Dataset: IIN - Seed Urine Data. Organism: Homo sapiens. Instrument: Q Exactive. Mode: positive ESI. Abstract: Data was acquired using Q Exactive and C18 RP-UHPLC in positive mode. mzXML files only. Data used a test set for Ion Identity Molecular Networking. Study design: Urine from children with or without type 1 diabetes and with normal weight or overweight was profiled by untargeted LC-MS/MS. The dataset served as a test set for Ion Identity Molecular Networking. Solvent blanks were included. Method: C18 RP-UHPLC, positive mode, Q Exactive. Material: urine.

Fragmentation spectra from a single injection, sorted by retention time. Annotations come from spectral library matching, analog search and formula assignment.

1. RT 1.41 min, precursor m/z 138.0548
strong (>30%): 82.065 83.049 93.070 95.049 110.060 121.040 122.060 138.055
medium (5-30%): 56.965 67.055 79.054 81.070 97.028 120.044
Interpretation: The ion is C7H8NO2+. Confidence 0.98.
Peaks:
- 67.055 = C5H7+
- 79.054 = C6H7+
- 82.065 = C5H8N+
- 83.049 = C5H7O+
- 95.049 = C6H7O+
- 97.028 = C5H5O2+
- 110.060 = C6H8NO+
- 120.044 = C7H6NO+
- 138.055 = C7H8NO2+ (precursor)

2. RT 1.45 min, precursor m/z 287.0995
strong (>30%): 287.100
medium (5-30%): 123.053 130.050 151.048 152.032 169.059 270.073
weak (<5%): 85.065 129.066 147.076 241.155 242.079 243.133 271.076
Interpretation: Phenylacetylglutamine, NC(=O)CCC(NC(=O)Cc1ccccc1)C(=O)O; C13H16N2O4, [M+Na]+. No standard was run. Confidence 0.91.
Possible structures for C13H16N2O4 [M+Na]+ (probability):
- Phenylacetylglutamine, NC(=O)CCC(NC(=O)Cc1ccccc1)C(=O)O (0.91)
- other (0.09)
Peaks:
- 85.065 = C5H9O+
- 123.053 = C4H8N2NaO+
- 129.066 = C5H9N2O2+
- 130.050 = C5H8NO3+ from *C(CCC(N)=O)C(=O)O
- 147.076 = C5H11N2O3+ from *NC(CCC(N)=O)C(=O)O
- 151.048 = C5H8N2NaO2+
- 152.032 = C5H7NNaO3+
- 169.059 = C5H10N2NaO3+
- 242.079 = C12H13NNaO3+
- 270.073 = C13H13NNaO4+
- 287.100 = C13H16N2NaO4+ (precursor)

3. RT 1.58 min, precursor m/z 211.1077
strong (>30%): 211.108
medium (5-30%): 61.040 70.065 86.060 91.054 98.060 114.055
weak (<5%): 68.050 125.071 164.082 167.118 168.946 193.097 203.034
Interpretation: The ion is C10H15N2O3+. Confidence 1.00.
Possible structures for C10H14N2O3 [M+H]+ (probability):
- Cyclic-Pro-hyp, O=C1C2CC(O)CN2C(=O)C2CCCN12 (0.28)
- Pelopurin A, O=C1C2CCCN2C(=O)C2(O)CCCN12 (0.04)
- O=C1C2C(O)CCN2C(=O)C2CCCN12 (in silico) (0.04)
- other (0.64)
Peaks:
- 70.065 = C4H8N+
- 86.060 = C4H8NO+
- 91.054 = C7H7+
- 98.060 = C5H8NO+
- 114.055 = C5H8NO2+
- 125.071 = C6H9N2O+
- 211.108 = C10H15N2O3+ (precursor)

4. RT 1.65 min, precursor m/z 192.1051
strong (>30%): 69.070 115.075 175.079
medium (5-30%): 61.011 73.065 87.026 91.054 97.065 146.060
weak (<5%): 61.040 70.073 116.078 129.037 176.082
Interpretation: The ion is C8H18NO2S+. Confidence 1.00.
Peaks:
- 61.011 = C2H5S+
- 69.070 = C5H9+
- 73.065 = C4H9O+
- 87.026 = C4H7S+
- 91.054 = C7H7+
- 97.065 = C6H9O+
- 115.075 = C6H11O2+
- 175.079 = C8H15O2S+

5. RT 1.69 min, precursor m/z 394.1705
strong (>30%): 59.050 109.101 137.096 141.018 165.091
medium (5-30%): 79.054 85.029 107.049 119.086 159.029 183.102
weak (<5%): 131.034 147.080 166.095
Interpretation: Ion C16H28NO10+, likely [M+NH4]+ of C16H24O10; structure open. Confidence 0.99.
Peaks:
- 59.050 = C3H7O+
- 79.054 = C6H7+
- 85.029 = C4H5O2+
- 107.049 = C7H7O+
- 109.101 = C8H13+
- 119.086 = C9H11+
- 131.034 = C5H7O4+
- 137.096 = C9H13O+
- 141.018 = C6H5O4+
- 147.080 = C10H11O+
- 159.029 = C6H7O5+
- 165.091 = C10H13O2+
- 183.102 = C10H15O3+

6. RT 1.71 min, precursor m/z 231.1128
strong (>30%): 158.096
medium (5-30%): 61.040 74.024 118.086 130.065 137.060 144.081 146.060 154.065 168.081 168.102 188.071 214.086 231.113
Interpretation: Level 3: C13H14N2O2 | [M+H]+ | Tetrahydroharman-3-carboxylic acid or isomer | CC1NC(C(=O)O)Cc2c1[nH]c1ccccc21.
Peaks:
- 74.024 = C2H4NO2+
- 130.065 = C9H8N+
- 144.081 = C10H10N+
- 146.060 = C9H8NO+
- 154.065 = C11H8N+
- 158.096 = C11H12N+
- 168.081 = C12H10N+
- 188.071 = C11H10NO2+
- 214.086 = C13H12NO2+
- 231.113 = C13H15N2O2+ (precursor)

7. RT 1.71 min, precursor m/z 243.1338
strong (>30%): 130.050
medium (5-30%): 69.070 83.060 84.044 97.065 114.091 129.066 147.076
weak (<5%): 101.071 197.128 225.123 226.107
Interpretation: The ion is C11H19N2O4+. Confidence 1.00.
Peaks:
- 69.070 = C5H9+
- 83.060 = C4H7N2+
- 84.044 = C4H6NO+
- 97.065 = C6H9O+
- 101.071 = C4H9N2O+
- 114.091 = C6H12NO+
- 129.066 = C5H9N2O2+
- 130.050 = C5H8NO3+
- 147.076 = C5H11N2O3+

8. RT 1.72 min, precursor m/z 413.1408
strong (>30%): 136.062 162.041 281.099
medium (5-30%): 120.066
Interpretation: Neutral formula C15H20N6O8 ([M+H]+); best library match N6-Threonylcarbamoyladenosine, SMILES CC(O)C(NC(=O)Nc1ncnc2c1ncn2C1OC(CO)C(O)C1O)C(=O)O. A positional isomer or stereoisomer could give the same spectrum.
Peaks:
- 120.066 = C4H10NO3+ from *NC(C(=O)O)C(C)O
- 136.062 = C5H6N5+ protonated adenine
- 162.041 = C6H4N5O+
- 281.099 = C10H13N6O4+ from *n1cnc2c(NC(=O)NC(C(=O)O)C(C)O)ncnc21

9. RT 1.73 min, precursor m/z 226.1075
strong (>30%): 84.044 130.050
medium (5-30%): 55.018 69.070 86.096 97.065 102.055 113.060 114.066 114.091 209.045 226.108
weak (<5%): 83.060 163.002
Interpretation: The ion is C11H16NO4+. Confidence 0.99.
Peaks:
- 55.018 = C3H3O+
- 69.070 = C5H9+
- 84.044 = C4H6NO+
- 86.096 = C5H12N+
- 97.065 = C6H9O+
- 102.055 = C4H8NO2+
- 113.060 = C6H9O2+
- 114.091 = C6H12NO+
- 130.050 = C5H8NO3+
- 226.108 = C11H16NO4+ (precursor)

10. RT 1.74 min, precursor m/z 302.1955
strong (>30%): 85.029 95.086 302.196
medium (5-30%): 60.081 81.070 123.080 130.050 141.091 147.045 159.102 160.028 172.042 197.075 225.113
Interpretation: acylcarnitine; CAR 8:1;O; C15H27NO5; [M+H]+.
Peaks:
- 60.081 = C3H10N+
- 81.070 = C6H9+
- 85.029 = C4H5O2+
- 95.086 = C7H11+
- 123.080 = C8H11O+
- 130.050 = C5H8NO3+
- 141.091 = C8H13O2+
- 147.045 = C9H7O2+
- 159.102 = C8H15O3+
- 225.113 = C12H17O4+
- 302.196 = C15H28NO5+ (precursor)

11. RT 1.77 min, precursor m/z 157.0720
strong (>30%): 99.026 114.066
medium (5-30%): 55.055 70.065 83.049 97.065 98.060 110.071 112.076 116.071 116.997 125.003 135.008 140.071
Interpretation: Ion C5H9N4O2+, likely [M+H]+ of C5H8N4O2; structure open. Confidence 0.95.
Peaks:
- 70.065 = C4H8N+
- 114.066 = C4H8N3O+

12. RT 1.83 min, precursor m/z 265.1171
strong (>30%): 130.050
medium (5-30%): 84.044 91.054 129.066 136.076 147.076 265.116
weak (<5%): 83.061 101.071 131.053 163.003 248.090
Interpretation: Phenylacetylglutamine, C13H16N2O4, [M+H]+, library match (level 2). SMILES NC(=O)CCC(NC(=O)Cc1ccccc1)C(=O)O.
Peaks:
- 83.061 = C4H7N2+
- 84.044 = C4H6NO+
- 91.054 = C7H7+ benzyl/tropylium
- 101.071 = C4H9N2O+
- 129.066 = C5H9N2O2+
- 130.050 = C5H8NO3+ from *C(CCC(N)=O)C(=O)O
- 136.076 = C8H10NO+ from *NC(=O)Cc1ccccc1
- 147.076 = C5H11N2O3+ from *NC(CCC(N)=O)C(=O)O
- 265.116 = C13H17N2O4+ (precursor)

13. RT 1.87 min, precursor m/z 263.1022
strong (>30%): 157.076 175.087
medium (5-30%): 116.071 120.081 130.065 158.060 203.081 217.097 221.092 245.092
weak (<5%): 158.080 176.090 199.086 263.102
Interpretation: The ion is C13H15N2O4+. Confidence 1.00.
Peaks:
- 116.071 = C5H10NO2+
- 120.081 = C8H10N+
- 130.065 = C9H8N+
- 157.076 = C10H9N2+
- 158.060 = C10H8NO+
- 175.087 = C10H11N2O+
- 203.081 = C11H11N2O2+
- 217.097 = C12H13N2O2+
- 221.092 = C11H13N2O3+
- 245.092 = C13H13N2O3+
- 263.102 = C13H15N2O4+ (precursor)

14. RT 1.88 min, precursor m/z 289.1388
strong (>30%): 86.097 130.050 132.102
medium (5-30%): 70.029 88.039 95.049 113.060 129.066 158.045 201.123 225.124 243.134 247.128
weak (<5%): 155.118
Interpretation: Ion C12H21N2O6+, likely [M+H]+ of C12H20N2O6; structure open. Confidence 0.99.
Peaks:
- 70.029 = C3H4NO+
- 86.097 = C5H12N+
- 88.039 = C3H6NO2+
- 95.049 = C6H7O+
- 113.060 = C6H9O2+
- 129.066 = C5H9N2O2+
- 130.050 = C5H8NO3+
- 132.102 = C6H14NO2+
- 155.118 = C8H15N2O+
- 158.045 = C6H8NO4+
- 201.123 = C9H17N2O3+
- 225.124 = C11H17N2O3+
- 243.134 = C11H19N2O4+
- 247.128 = C10H19N2O5+

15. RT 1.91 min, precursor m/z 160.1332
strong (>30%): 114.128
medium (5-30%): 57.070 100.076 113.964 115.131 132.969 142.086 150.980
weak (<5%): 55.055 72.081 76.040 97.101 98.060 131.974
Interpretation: The ion is C8H18NO2+. Class: Carboxylic acids and derivatives. Confidence 1.00.
Peaks:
- 55.055 = C4H7+
- 57.070 = C4H9+
- 72.081 = C4H10N+
- 76.040 = C2H6NO2+
- 97.101 = C7H13+
- 100.076 = C5H10NO+
- 114.128 = C7H16N+

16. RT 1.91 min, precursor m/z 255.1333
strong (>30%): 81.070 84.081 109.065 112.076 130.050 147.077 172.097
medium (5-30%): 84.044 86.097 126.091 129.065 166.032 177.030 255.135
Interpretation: Ion C12H19N2O4+, likely [M+H]+ of C12H18N2O4; structure open. Confidence 0.93.
Peaks:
- 81.070 = C6H9+
- 84.044 = C4H6NO+
- 84.081 = C5H10N+
- 86.097 = C5H12N+
- 109.065 = C7H9O+
- 112.076 = C6H10NO+
- 126.091 = C7H12NO+
- 129.065 = C5H9N2O2+
- 130.050 = C5H8NO3+
- 147.077 = C5H11N2O3+
- 172.097 = C8H14NO3+
- 255.135 = C12H19N2O4+ (precursor)

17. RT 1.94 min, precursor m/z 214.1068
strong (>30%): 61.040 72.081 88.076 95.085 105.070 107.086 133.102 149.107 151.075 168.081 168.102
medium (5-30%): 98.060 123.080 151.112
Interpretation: The ion is C10H16NO4+. Confidence 1.00.
Peaks:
- 72.081 = C4H10N+
- 88.076 = C4H10NO+
- 95.085 = C7H11+
- 98.060 = C5H8NO+
- 105.070 = C8H9+
- 107.086 = C8H11+
- 123.080 = C8H11O+
- 151.075 = C9H11O2+
- 168.102 = C9H14NO2+

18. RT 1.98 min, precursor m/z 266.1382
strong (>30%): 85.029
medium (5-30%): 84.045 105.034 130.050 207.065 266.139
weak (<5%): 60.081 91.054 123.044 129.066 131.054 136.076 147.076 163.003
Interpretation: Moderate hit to Benzoyl-carnitine, C(=O)(OC(CC(=O)O)C[N+](C)(C)C)c1ccccc1; C14H20NO4 as [M]+. The formula is firmer than the structure.
Peaks:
- 60.081 = C3H10N+
- 85.029 = C4H5O2+
- 105.034 = C7H5O+
- 123.044 = C7H7O2+
- 207.065 = C11H11O4+
- 266.139 = C14H20NO4+ (precursor)

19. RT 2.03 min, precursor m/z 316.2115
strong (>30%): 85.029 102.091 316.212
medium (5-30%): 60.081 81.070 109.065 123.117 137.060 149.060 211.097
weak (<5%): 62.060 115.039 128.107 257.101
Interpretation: CAR 9:1;O, C16H29NO5, [M+H]+; acylcarnitine by its class-specific fragments.
Peaks:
- 60.081 = C3H10N+
- 62.060 = C2H8NO+
- 81.070 = C6H9+
- 85.029 = C4H5O2+
- 102.091 = C5H12NO+
- 109.065 = C7H9O+
- 115.039 = C5H7O3+
- 123.117 = C9H15+
- 137.060 = C8H9O2+
- 149.060 = C9H9O2+
- 316.212 = C16H30NO5+ (precursor)

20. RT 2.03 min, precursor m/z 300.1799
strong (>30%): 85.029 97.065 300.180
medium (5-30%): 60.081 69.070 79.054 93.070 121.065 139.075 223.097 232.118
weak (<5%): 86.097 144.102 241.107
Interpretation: Lipid: CAR 8:2;O (C15H25NO5, [M+H]+).
Peaks:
- 60.081 = C3H10N+
- 69.070 = C5H9+
- 79.054 = C6H7+
- 85.029 = C4H5O2+
- 86.097 = C5H12N+
- 93.070 = C7H9+
- 97.065 = C6H9O+
- 121.065 = C8H9O+
- 139.075 = C8H11O2+
- 144.102 = C7H14NO2+
- 223.097 = C12H15O4+
- 232.118 = C10H18NO5+
- 241.107 = C12H17O5+
- 300.180 = C15H26NO5+ (precursor)
